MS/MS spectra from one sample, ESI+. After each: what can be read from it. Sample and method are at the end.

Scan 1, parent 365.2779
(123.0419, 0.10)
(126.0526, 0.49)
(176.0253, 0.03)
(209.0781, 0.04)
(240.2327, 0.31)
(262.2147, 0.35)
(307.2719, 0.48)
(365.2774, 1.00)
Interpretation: [M+Na]+ of C19H38N2O3: Lauramidopropyl betaine, CCCCCCCCCCCC(=O)NCCC[N+](C)(C)CC(=O)[O-], or an isomer much like it. Estimated probability 0.94. Elutes at 299 s.
Structure candidates for C19H38N2O3 [M+Na]+, most likely first: Lauramidopropyl betaine, CCCCCCCCCCCC(=O)NCCC[N+](C)(C)CC(=O)[O-], p=0.94 | something else, p=0.06
Fragment ions: 365.2774 = C19H38N2NaO3+ precursor | 307.2719 = C17H36N2NaO+ | 262.2147 = C15H29NNaO+ | 240.2327 = C15H30NO+ | 126.0526 = C4H9NNaO2+ | 123.0419 = C5H8NaO2+

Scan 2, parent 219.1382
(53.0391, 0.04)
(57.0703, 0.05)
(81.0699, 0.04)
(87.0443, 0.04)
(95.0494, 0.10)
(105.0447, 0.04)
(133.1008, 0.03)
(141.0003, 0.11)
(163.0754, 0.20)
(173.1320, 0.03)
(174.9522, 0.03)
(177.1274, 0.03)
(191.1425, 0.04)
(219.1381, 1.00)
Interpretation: Ion formula C14H19O2+; adduct and structure open. Estimated probability 0.99. Elutes at 300 s.
Fragment ions: 219.1381 = C14H19O2+ precursor | 191.1425 = C13H19O+ | 177.1274 = C12H17O+ | 173.1320 = C13H17+ | 163.0754 = C10H11O2+ | 95.0494 = C6H7O+ | 87.0443 = C4H7O2+ | 81.0699 = C6H9+ | 57.0703 = C4H9+ | 53.0391 = C4H5+

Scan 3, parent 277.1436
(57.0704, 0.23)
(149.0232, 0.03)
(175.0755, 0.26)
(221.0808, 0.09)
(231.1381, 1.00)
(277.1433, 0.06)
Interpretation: C16H21O4+; most likely C16H20O4 as [M+H]+. No structure assigned. Estimated probability 0.85. Elutes at 313 s.
Fragment ions: 277.1433 = C16H21O4+ precursor | 231.1381 = C15H19O2+ | 221.0808 = C12H13O4+ | 175.0755 = C11H11O2+ | 57.0704 = C4H9+

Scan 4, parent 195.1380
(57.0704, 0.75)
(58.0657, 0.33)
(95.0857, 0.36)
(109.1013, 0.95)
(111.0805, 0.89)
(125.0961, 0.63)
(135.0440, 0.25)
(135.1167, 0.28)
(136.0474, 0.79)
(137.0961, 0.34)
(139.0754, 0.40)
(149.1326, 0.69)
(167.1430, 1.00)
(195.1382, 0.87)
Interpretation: Ion formula C12H19O2+; adduct and structure open. May be an in-source fragment. Estimated probability 1.00. Elutes at 316 s.
Fragment ions: 195.1382 = C12H19O2+ precursor | 167.1430 = C11H19O+ | 149.1326 = C11H17+ | 139.0754 = C8H11O2+ | 137.0961 = C9H13O+ | 135.1167 = C10H15+ | 125.0961 = C8H13O+ | 111.0805 = C7H11O+ | 109.1013 = C8H13+ | 95.0857 = C7H11+ | 57.0704 = C4H9+

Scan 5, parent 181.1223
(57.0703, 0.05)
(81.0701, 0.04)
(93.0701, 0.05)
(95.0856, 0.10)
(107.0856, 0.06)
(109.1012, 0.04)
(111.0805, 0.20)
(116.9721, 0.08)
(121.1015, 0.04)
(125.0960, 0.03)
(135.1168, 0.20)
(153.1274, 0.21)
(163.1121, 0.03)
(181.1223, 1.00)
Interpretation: C11H17O2+; most likely C11H16O2 as [M+H]+. No structure assigned. Estimated probability 0.88. Elutes at 318 s.
Fragment ions: 181.1223 = C11H17O2+ precursor | 163.1121 = C11H15O+ | 153.1274 = C10H17O+ | 135.1168 = C10H15+ | 125.0960 = C8H13O+ | 121.1015 = C9H13+ | 111.0805 = C7H11O+ | 109.1012 = C8H13+ | 107.0856 = C8H11+ | 95.0856 = C7H11+ | 93.0701 = C7H9+ | 81.0701 = C6H9+ | 57.0703 = C4H9+

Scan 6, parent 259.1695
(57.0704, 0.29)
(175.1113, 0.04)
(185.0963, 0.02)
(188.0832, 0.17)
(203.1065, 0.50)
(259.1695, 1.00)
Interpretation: Ion formula C17H23O2+; adduct and structure open. Estimated probability 0.99. Elutes at 324 s.
Fragment ions: 259.1695 = C17H23O2+ precursor | 203.1065 = C13H15O2+ | 188.0832 = C12H12O2+• | 175.1113 = C12H15O+ | 57.0704 = C4H9+

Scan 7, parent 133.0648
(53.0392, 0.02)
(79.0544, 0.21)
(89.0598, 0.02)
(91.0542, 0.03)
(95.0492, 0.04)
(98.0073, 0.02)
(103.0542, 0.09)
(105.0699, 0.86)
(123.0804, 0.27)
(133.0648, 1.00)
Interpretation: Ion formula C9H9O+; adduct and structure open. Class: Benzene and substituted derivatives. Estimated probability 1.00. Elutes at 327 s.
Fragment ions: 133.0648 = C9H9O+ precursor | 105.0699 = C8H9+ | 103.0542 = C8H7+ | 95.0492 = C6H7O+ | 79.0544 = C6H7+

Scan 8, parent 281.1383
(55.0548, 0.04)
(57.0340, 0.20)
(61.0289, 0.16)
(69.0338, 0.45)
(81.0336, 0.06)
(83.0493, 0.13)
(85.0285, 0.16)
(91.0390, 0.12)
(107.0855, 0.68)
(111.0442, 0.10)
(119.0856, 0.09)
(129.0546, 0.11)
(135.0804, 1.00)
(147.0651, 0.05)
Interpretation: Ion formula C15H21O5+; adduct and structure open. Estimated probability 1.00. Elutes at 333 s.
Structure candidates for C15H22O6 [M+H-H2O]+, most likely first: Cc1ccc(C2OC(CO)C(O)C(C(O)CO)O2)cc1C, p=0.27 | Cc1ccc(C2OCC(O)C(C(O)C(O)CO)O2)cc1C, p=0.09 | Cc1ccc(C2OCC(O)C(C(O)C(O)CO)O2)c(C)c1, p=0.07 | something else, p=0.57
Fragment ions: 147.0651 = C6H11O4+ | 135.0804 = C9H11O+ | 129.0546 = C6H9O3+ | 119.0856 = C9H11+ | 111.0442 = C6H7O2+ | 107.0855 = C8H11+ | 91.0390 = C3H7O3+ | 85.0285 = C4H5O2+ | 83.0493 = C5H7O+ | 81.0336 = C5H5O+ | 69.0338 = C4H5O+ | 61.0289 = C2H5O2+ | 57.0340 = C3H5O+

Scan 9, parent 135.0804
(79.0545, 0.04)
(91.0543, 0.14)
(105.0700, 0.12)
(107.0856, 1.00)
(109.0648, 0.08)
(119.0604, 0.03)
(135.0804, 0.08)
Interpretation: Ion formula C9H11O+; adduct and structure open. Class: Benzene and substituted derivatives. Estimated probability 1.00. Elutes at 334 s.
Fragment ions: 135.0804 = C9H11O+ precursor | 109.0648 = C7H9O+ | 107.0856 = C8H11+ | 105.0700 = C8H9+ | 91.0543 = C7H7+ | 79.0545 = C6H7+

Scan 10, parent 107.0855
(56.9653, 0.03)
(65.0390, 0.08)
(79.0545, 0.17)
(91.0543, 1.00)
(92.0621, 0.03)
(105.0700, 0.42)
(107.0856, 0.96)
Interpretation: Ion formula C8H11+; adduct and structure open. Estimated probability 1.00. Elutes at 334 s.
Fragment ions: 107.0856 = C8H11+ precursor | 91.0543 = C7H7+ | 79.0545 = C6H7+ | 65.0390 = C5H5+

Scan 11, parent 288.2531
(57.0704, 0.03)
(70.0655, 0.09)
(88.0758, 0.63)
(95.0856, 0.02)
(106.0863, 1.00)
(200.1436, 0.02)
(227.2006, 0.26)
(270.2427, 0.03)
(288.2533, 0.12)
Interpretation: Neutral formula C16H33NO3 ([M+H]+); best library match Lauryl diethanolamide, SMILES C(CCCCCC)CCCCC(=O)N(CCO)CCO. The spectrum does not place double bonds or branches. Elutes at 336 s.
Fragment ions: 288.2533 = C16H34NO3+ precursor | 270.2427 = C16H32NO2+ | 227.2006 = C14H27O2+ | 106.0863 = C4H12NO2+ | 95.0856 = C7H11+ | 88.0758 = C4H10NO+ | 70.0655 = C4H8N+ | 57.0704 = C4H9+

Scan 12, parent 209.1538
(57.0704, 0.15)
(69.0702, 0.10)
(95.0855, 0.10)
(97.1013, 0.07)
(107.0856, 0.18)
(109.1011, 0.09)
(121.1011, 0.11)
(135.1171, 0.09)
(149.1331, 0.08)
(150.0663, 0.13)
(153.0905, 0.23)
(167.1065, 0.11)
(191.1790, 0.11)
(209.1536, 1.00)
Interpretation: Ion formula C13H21O2+; adduct and structure open. Estimated probability 0.99. Elutes at 344 s.
Fragment ions: 209.1536 = C13H21O2+ precursor | 167.1065 = C10H15O2+ | 153.0905 = C9H13O2+ | 149.1331 = C11H17+ | 135.1171 = C10H15+ | 121.1011 = C9H13+ | 109.1011 = C8H13+ | 107.0856 = C8H11+ | 97.1013 = C7H13+ | 95.0855 = C7H11+ | 69.0702 = C5H9+ | 57.0704 = C4H9+

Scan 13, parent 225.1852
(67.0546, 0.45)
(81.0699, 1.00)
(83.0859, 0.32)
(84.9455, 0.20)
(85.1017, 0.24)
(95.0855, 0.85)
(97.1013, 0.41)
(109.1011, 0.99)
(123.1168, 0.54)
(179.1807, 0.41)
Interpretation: Ion formula C14H25O2+; adduct and structure open. Estimated probability 1.00. Elutes at 348 s.
Fragment ions: 123.1168 = C9H15+ | 109.1011 = C8H13+ | 97.1013 = C7H13+ | 95.0855 = C7H11+ | 85.1017 = C6H13+ | 83.0859 = C6H11+ | 81.0699 = C6H9+ | 67.0546 = C5H7+

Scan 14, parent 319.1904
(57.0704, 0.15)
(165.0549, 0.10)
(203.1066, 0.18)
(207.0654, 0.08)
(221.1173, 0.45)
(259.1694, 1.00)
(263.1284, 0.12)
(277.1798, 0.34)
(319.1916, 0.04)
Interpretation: Ion formula C19H27O4+; adduct and structure open. Estimated probability 0.98. Elutes at 358 s.
Structure candidates for C19H26O4 [M+H]+, most likely first: 3-(4-acetyloxy-3,5-ditert-butylphenyl)prop-2-enoic acid, CC(=O)Oc1c(C(C)(C)C)cc(C=CC(=O)O)cc1C(C)(C)C, p=0.32 | acetyl 3-(3,5-ditert-butyl-4-hydroxyphenyl)prop-2-enoate, CC(=O)OC(=O)C=Cc1cc(C(C)(C)C)c(O)c(C(C)(C)C)c1, p=0.09 | CC(=O)C(=C(C)O)C1=C(C(C)(C)C)C(=O)C(=O)C(C(C)(C)C)=C1, p=0.08 | something else, p=0.51
Fragment ions: 319.1916 = C19H27O4+ precursor | 277.1798 = C17H25O3+ | 263.1284 = C15H19O4+ | 259.1694 = C17H23O2+ | 221.1173 = C13H17O3+ | 207.0654 = C11H11O4+ | 203.1066 = C13H15O2+ | 165.0549 = C9H9O3+ | 57.0704 = C4H9+

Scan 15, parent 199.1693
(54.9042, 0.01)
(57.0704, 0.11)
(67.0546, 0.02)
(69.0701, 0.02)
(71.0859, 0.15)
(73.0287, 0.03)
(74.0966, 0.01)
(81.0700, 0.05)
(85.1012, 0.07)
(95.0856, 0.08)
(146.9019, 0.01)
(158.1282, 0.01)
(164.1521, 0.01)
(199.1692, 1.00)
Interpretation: Ion formula C12H23O2+; adduct and structure open. Estimated probability 1.00. Elutes at 358 s.
Fragment ions: 199.1692 = C12H23O2+ precursor | 95.0856 = C7H11+ | 85.1012 = C6H13+ | 81.0700 = C6H9+ | 73.0287 = C3H5O2+ | 71.0859 = C5H11+ | 69.0701 = C5H9+ | 67.0546 = C5H7+ | 57.0704 = C4H9+

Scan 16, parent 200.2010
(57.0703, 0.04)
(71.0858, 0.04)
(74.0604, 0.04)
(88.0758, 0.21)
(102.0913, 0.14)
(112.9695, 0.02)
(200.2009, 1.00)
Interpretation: C12H26NO+; most likely C12H25NO as [M+H]+. No structure assigned. Class: Fatty Acyls. Estimated probability 0.97. Elutes at 363 s.
Structure candidates for C12H25NO [M+H]+, most likely first: Dodecanamide, CCCCCCCCCCCC(N)=O, p=0.38 | N,N-Dimethyldecanamide, CCCCCCCCCC(=O)N(C)C, p=0.06 | something else, p=0.56
Fragment ions: 200.2009 = C12H26NO+ precursor | 102.0913 = C5H12NO+ | 88.0758 = C4H10NO+ | 74.0604 = C3H8NO+ | 71.0858 = C5H11+ | 57.0703 = C4H9+

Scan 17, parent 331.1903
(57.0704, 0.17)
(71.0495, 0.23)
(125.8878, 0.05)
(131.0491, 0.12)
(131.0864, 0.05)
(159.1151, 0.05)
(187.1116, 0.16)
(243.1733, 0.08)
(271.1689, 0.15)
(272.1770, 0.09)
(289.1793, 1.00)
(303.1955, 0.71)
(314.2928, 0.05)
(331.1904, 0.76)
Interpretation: Ion formula C20H27O4+; adduct and structure open. Estimated probability 0.99. Elutes at 365 s.
Fragment ions: 331.1904 = C20H27O4+ precursor | 303.1955 = C19H27O3+ | 289.1793 = C18H25O3+ | 271.1689 = C18H23O2+ | 243.1733 = C17H23O+ | 187.1116 = C13H15O+ | 131.0864 = C10H11+ | 131.0491 = C9H7O+ | 71.0495 = C4H7O+ | 57.0704 = C4H9+

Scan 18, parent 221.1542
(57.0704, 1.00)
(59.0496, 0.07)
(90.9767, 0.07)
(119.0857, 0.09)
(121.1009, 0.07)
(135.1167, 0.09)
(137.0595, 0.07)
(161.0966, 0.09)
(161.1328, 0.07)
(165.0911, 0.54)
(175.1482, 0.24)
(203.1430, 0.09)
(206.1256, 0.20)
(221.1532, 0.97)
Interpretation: Ion formula C14H21O2+; adduct and structure open. Estimated probability 1.00. Elutes at 368 s.
Fragment ions: 221.1532 = C14H21O2+ precursor | 203.1430 = C14H19O+ | 175.1482 = C13H19+ | 165.0911 = C10H13O2+ | 161.1328 = C12H17+ | 161.0966 = C11H13O+ | 137.0595 = C8H9O2+ | 135.1167 = C10H15+ | 121.1009 = C9H13+ | 119.0857 = C9H11+ | 59.0496 = C3H7O+ | 57.0704 = C4H9+

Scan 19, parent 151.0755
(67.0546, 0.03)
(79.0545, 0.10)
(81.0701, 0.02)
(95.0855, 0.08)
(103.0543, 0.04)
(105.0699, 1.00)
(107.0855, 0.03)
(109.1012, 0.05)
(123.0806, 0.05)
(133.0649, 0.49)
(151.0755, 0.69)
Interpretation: C9H11O2+; most likely C9H10O2 as [M+H]+. No structure assigned. Estimated probability 0.96. Elutes at 369 s.
Structure candidates for C9H10O2 [M+H]+, most likely first: Hydrocinnamic acid, O=C(O)CCc1ccccc1, p=0.30 | CC(=O)c1cc(C)ccc1O, p=0.05 | something else, p=0.65
Fragment ions: 151.0755 = C9H11O2+ precursor | 133.0649 = C9H9O+ | 123.0806 = C8H11O+ | 105.0699 = C8H9+ | 95.0855 = C7H11+ | 79.0545 = C6H7+

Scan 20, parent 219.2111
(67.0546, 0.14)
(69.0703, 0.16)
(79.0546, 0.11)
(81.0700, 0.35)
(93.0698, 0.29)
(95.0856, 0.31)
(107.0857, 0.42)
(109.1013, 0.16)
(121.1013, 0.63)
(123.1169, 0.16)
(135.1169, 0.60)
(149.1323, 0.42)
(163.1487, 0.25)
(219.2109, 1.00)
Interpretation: Ion formula C16H27+; adduct and structure open. Estimated probability 1.00. Elutes at 370 s.
Fragment ions: 219.2109 = C16H27+ precursor | 163.1487 = C12H19+ | 149.1323 = C11H17+ | 135.1169 = C10H15+ | 123.1169 = C9H15+ | 121.1013 = C9H13+ | 109.1013 = C8H13+ | 107.0857 = C8H11+ | 95.0856 = C7H11+ | 93.0698 = C7H9+ | 81.0700 = C6H9+ | 79.0546 = C6H7+ | 69.0703 = C5H9+ | 67.0546 = C5H7+

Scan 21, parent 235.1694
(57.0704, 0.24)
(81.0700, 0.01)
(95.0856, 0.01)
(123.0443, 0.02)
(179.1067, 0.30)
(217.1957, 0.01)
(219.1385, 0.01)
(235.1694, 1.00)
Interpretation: Ion formula C15H23O2+; adduct and structure open. Estimated probability 1.00. Elutes at 379 s.
Fragment ions: 235.1694 = C15H23O2+ precursor | 179.1067 = C11H15O2+ | 123.0443 = C7H7O2+ | 57.0704 = C4H9+

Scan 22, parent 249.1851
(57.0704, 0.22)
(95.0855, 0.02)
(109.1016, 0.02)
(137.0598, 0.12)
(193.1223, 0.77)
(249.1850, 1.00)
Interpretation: Ion formula C16H25O2+; adduct and structure open. Estimated probability 1.00. Elutes at 381 s.
Fragment ions: 249.1850 = C16H25O2+ precursor | 193.1223 = C12H17O2+ | 137.0598 = C8H9O2+ | 57.0704 = C4H9+

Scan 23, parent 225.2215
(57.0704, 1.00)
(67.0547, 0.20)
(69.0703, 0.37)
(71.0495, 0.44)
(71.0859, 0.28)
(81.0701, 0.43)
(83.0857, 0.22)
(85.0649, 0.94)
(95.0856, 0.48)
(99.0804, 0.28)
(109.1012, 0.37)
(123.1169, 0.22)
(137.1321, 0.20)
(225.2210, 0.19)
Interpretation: Ion formula C15H29O+; adduct and structure open. Estimated probability 1.00. Elutes at 383 s.
Fragment ions: 225.2210 = C15H29O+ precursor | 137.1321 = C10H17+ | 123.1169 = C9H15+ | 109.1012 = C8H13+ | 99.0804 = C6H11O+ | 95.0856 = C7H11+ | 85.0649 = C5H9O+ | 83.0857 = C6H11+ | 81.0701 = C6H9+ | 71.0859 = C5H11+ | 71.0495 = C4H7O+ | 69.0703 = C5H9+ | 67.0547 = C5H7+ | 57.0704 = C4H9+

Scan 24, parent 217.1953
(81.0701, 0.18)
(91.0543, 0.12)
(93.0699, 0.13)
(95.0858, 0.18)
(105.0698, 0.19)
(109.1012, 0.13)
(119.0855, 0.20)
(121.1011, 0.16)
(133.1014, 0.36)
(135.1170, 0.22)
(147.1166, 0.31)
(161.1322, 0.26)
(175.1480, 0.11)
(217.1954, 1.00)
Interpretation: Ion formula C16H25+; adduct and structure open. Estimated probability 1.00. Elutes at 384 s.
Fragment ions: 217.1954 = C16H25+ precursor | 175.1480 = C13H19+ | 161.1322 = C12H17+ | 147.1166 = C11H15+ | 135.1170 = C10H15+ | 121.1011 = C9H13+ | 119.0855 = C9H11+ | 109.1012 = C8H13+ | 105.0698 = C8H9+ | 95.0858 = C7H11+ | 93.0699 = C7H9+ | 91.0543 = C7H7+ | 81.0701 = C6H9+

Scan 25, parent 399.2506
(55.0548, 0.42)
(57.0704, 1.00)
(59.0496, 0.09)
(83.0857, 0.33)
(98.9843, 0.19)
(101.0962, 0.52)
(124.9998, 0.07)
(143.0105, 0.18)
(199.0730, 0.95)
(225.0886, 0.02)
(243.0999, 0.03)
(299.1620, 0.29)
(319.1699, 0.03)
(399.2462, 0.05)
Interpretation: Tri(butoxyethyl)phosphate, CCCCOCCOP(=O)(OCCOCCCC)OCCOCCCC; C18H39O7P, [M+H]+. No standard was run. Estimated probability 0.97. Elutes at 393 s.
Structure candidates for C18H39O7P [M+H]+, most likely first: Tri(butoxyethyl)phosphate, CCCCOCCOP(=O)(OCCOCCCC)OCCOCCCC, p=0.97 | something else, p=0.03
Fragment ions: 399.2462 = C18H40O7P+ precursor | 299.1620 = C12H28O6P+ (*OP(=O)(OCCOCCCC)OCCOCCCC) | 199.0730 = C6H16O5P+ | 143.0105 = C2H8O5P+ | 124.9998 = C2H6O4P+ | 101.0962 = C6H13O+ (*CCOCCCC) | 98.9843 = H4O4P+ | 83.0857 = C6H11+ | 59.0496 = C3H7O+ | 57.0704 = C4H9+ (*CCCC) | 55.0548 = C4H7+

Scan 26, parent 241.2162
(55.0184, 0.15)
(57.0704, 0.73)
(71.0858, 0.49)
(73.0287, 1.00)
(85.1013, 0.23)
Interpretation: Ion formula C15H29O2+; adduct and structure open. Estimated probability 1.00. Elutes at 395 s.
Fragment ions: 85.1013 = C6H13+ | 73.0287 = C3H5O2+ | 71.0858 = C5H11+ | 57.0704 = C4H9+ | 55.0184 = C3H3O+

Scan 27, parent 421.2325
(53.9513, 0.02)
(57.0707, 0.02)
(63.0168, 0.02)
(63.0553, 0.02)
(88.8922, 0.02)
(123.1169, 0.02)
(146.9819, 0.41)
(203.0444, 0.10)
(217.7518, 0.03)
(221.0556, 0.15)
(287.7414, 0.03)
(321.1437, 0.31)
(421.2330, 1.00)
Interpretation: C18H39NaO7P+; most likely C18H39O7P as [M+Na]+. No structure assigned. Class: Organic phosphoric acids and derivatives. Estimated probability 0.99. Elutes at 396 s.
Structure candidates for C18H39O7P [M+Na]+, most likely first: Tri(butoxyethyl)phosphate, CCCCOCCOP(=O)(OCCOCCCC)OCCOCCCC, p=0.17 | something else, p=0.83
Fragment ions: 421.2330 = C18H39NaO7P+ precursor | 321.1437 = C12H27NaO6P+ | 221.0556 = C6H15NaO5P+ | 203.0444 = C6H13NaO4P+ | 146.9819 = C2H5NaO4P+ | 123.1169 = C9H15+ | 57.0707 = C4H9+

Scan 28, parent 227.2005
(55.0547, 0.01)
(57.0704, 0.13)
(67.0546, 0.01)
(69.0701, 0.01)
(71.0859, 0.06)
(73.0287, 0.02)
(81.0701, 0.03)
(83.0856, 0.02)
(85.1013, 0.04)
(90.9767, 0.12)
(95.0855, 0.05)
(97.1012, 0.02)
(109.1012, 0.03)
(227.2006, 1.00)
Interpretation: Ion formula C14H27O2+; adduct and structure open. Class: Fatty Acyls. Estimated probability 1.00. Elutes at 397 s.
Fragment ions: 227.2006 = C14H27O2+ precursor | 109.1012 = C8H13+ | 97.1012 = C7H13+ | 95.0855 = C7H11+ | 85.1013 = C6H13+ | 83.0856 = C6H11+ | 81.0701 = C6H9+ | 73.0287 = C3H5O2+ | 71.0859 = C5H11+ | 69.0701 = C5H9+ | 67.0546 = C5H7+ | 57.0704 = C4H9+ | 55.0547 = C4H7+

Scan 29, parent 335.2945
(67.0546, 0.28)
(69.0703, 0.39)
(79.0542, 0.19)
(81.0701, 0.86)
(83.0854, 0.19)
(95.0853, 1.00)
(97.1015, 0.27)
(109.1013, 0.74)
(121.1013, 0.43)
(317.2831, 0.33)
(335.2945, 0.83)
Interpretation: Ion formula C22H39O2+; adduct and structure open. Estimated probability 1.00. Elutes at 403 s.
Fragment ions: 335.2945 = C22H39O2+ precursor | 317.2831 = C22H37O+ | 121.1013 = C9H13+ | 109.1013 = C8H13+ | 97.1015 = C7H13+ | 95.0853 = C7H11+ | 83.0854 = C6H11+ | 81.0701 = C6H9+ | 79.0542 = C6H7+ | 69.0703 = C5H9+ | 67.0546 = C5H7+

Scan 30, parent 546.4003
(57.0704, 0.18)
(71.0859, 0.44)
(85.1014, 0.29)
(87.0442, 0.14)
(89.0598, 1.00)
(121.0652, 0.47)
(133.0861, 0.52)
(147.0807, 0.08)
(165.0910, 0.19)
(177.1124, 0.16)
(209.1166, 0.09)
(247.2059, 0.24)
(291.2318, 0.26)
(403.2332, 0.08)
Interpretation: C29H56NO8+; most likely C29H52O8 as [M+NH4]+. No structure assigned. Class: Phenol ethers. Estimated probability 0.98. Elutes at 413 s.
Structure candidates for C29H52O8 [M+NH4]+, most likely first: CCCCCCCCCc1ccc(OCCOCCOCCOCCOCCOCCOCCO)cc1, p=0.49 | CCCCCCC(C)(C)c1ccc(OCCOCCOCCOCCOCCOCCOCCO)cc1, p=0.06 | CCC(C)CCC(CC)c1ccc(OCCOCCOCCOCCOCCOCCOCCO)cc1, p=0.05 | CC(C)CCCCCCc1ccc(OCCOCCOCCOCCOCCOCCOCCO)cc1, p=0.03 | something else, p=0.37
Fragment ions: 403.2332 = C20H35O8+ | 291.2318 = C19H31O2+ | 247.2059 = C17H27O+ | 209.1166 = C12H17O3+ | 165.0910 = C10H13O2+ | 147.0807 = C10H11O+ | 121.0652 = C8H9O+ | 87.0442 = C4H7O2+ | 85.1014 = C6H13+ | 71.0859 = C5H11+ | 57.0704 = C4H9+

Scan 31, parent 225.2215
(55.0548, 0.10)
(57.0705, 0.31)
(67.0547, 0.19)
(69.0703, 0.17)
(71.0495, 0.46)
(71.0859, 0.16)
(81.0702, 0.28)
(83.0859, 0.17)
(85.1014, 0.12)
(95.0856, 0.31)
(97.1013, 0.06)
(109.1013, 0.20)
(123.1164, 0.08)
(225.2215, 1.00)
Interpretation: Ion formula C15H29O+; adduct and structure open. Estimated probability 1.00. Elutes at 418 s.
Fragment ions: 225.2215 = C15H29O+ precursor | 123.1164 = C9H15+ | 109.1013 = C8H13+ | 97.1013 = C7H13+ | 95.0856 = C7H11+ | 85.1014 = C6H13+ | 83.0859 = C6H11+ | 81.0702 = C6H9+ | 71.0859 = C5H11+ | 71.0495 = C4H7O+ | 69.0703 = C5H9+ | 67.0547 = C5H7+ | 57.0705 = C4H9+ | 55.0548 = C4H7+

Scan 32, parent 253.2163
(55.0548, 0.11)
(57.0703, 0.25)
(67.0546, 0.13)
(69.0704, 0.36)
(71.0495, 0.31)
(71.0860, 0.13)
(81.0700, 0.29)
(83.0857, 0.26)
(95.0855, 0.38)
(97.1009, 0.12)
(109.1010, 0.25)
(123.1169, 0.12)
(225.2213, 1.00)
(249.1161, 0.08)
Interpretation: Ion formula C16H29O2+; adduct and structure open. Class: Fatty Acyls. Estimated probability 1.00. Elutes at 419 s.
Fragment ions: 225.2213 = C15H29O+ | 123.1169 = C9H15+ | 109.1010 = C8H13+ | 97.1009 = C7H13+ | 95.0855 = C7H11+ | 83.0857 = C6H11+ | 81.0700 = C6H9+ | 71.0860 = C5H11+ | 71.0495 = C4H7O+ | 69.0704 = C5H9+ | 67.0546 = C5H7+ | 57.0703 = C4H9+ | 55.0548 = C4H7+

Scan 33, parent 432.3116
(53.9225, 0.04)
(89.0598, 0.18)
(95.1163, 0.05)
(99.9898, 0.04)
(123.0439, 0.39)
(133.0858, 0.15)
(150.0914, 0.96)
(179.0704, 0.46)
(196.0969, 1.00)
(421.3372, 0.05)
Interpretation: C26H42NO4+; most likely C26H41NO4 as [M+H]+. No structure assigned. Class: Carboxylic acids and derivatives. Estimated probability 0.96. Elutes at 429 s.
Structure candidates for C26H41NO4 [M+H]+, most likely first: CCCCCCCCC=CCCCCCC(=O)NC(Cc1ccc(OC)cc1)C(=O)O (in silico), p=0.15 | something else, p=0.85
Fragment ions: 196.0969 = C10H14NO3+ | 179.0704 = C10H11O3+ | 150.0914 = C9H12NO+ | 123.0439 = C7H7O2+

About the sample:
Source given for the study: environmental samples
Acquired on: Q Exactive
Method: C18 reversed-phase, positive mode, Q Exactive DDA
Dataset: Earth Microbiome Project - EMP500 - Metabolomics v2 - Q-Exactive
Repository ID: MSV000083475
